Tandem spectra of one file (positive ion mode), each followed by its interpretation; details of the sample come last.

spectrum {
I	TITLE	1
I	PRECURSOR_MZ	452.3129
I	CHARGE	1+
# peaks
81.0708=3  83.0864=3
84.0814=7[C5H10N+]  95.0866=2
98.9848=3  109.1018=2
155.0106=6[C3H8O5P+]  280.3001=100[C19H38N+]
298.3104=52[C19H40NO+]  378.2778=6[C19H41NO4P+ (C3H6O2 lost)]
434.3014=25  452.3124=27[C22H47NO6P+ precursor]
}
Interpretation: [M+H]+ of LPE O-17:1, C22H46NO6P. Retention time: 378 s.

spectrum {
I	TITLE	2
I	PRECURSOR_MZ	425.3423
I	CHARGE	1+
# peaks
81.0706=44[C6H9+]  93.0704=16[C7H9+]
95.0861=33[C7H11+]  105.0703=16[C8H9+]
107.0860=17[C8H11+]  109.1017=29[C8H13+]
119.0857=11[C9H11+]  121.1012=12
123.1172=11[C9H15+]  131.0860=12[C10H11+]
133.1014=26  135.1169=12[C10H15+]
145.1013=34[C11H13+]  147.1167=22[C11H15+]
149.1327=11[C11H17+]  159.1170=44[C12H15+]
161.1324=19[C12H17+]  165.0911=37[C10H13O2+]
173.1327=10[C13H17+]  199.1486=10[C15H19+]
213.1637=13[C16H21+]  425.3421=100[C29H45O2+ precursor]
}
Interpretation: The ion is C29H45O2+. Retention time: 378 s.

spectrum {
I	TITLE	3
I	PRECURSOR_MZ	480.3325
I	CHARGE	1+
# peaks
81.0706=4  86.0970=6[C5H12N+]
95.0862=3  97.1019=3
104.1074=13[C5H14NO+]  109.1016=3
125.0002=3  139.1118=5[C9H15O+]
154.1226=4  172.1333=5[C9H18NO2+]
184.0738=4  192.1387=3
193.1228=4  290.2120=8[C18H28NO2+]
292.2271=5[C18H30NO2+]  308.2221=100[C18H30NO3+]
310.2381=9[C18H32NO3+]  339.2903=3
346.2400=2  382.2602=5[C21H36NO5+ (C6H10O lost)]
462.3240=7[C27H44NO5+ (H2O lost)]  480.3382=30[C27H46NO6+ precursor]
}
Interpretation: Tentative composition C27H46NO6+. Retention time: 373 s.

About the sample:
Organism: Mus musculus
MS platform: Q Exactive
Study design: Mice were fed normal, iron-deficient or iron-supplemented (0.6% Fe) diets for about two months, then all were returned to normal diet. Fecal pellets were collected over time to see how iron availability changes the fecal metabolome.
Run details: diet phase: returned to normal diet; material: feces; treatment: iron-supplemented diet (0.6% Fe); method: C18 reverse phase, ESI positive, Q Exactive, microflow; extract: methanol-water (4:1); time: day 75; health: healthy
Study: 09182020 Mouse diet study microflow
Tags: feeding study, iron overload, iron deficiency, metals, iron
